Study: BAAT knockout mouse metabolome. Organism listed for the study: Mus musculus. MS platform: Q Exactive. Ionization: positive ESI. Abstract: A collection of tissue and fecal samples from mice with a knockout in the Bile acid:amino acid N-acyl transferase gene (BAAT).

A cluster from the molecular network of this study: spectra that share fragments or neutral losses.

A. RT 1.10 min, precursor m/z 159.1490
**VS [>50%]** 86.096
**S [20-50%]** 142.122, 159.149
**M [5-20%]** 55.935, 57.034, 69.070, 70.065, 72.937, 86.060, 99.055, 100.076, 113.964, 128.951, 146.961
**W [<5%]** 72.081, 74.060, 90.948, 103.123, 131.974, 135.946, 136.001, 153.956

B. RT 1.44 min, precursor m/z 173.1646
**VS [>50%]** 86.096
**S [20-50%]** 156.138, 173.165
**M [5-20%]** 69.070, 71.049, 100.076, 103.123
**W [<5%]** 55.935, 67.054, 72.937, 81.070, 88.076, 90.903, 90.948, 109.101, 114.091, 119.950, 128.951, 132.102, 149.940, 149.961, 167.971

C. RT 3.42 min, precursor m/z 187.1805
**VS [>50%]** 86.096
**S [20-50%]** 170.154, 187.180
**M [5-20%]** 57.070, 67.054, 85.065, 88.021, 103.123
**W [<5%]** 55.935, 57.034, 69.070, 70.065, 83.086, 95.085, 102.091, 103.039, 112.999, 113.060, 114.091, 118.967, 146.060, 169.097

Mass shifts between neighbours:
B vs A: delta m/z 14.016, +CH2
C vs A: delta m/z 28.031, +C2H4

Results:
A: C8H18N2O, [M+H]+: C3:0 Cadaverine or an isomer (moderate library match). CCC(=O)NCCCCCN
B: Likely formula C9H20N2O ([M+H]+, ion C9H21N2O+). Likely class: Carboximidic acids and derivatives.
C: Likely formula C10H22N2O ([M+H]+, ion C10H23N2O+). Estimated probability 0.95.
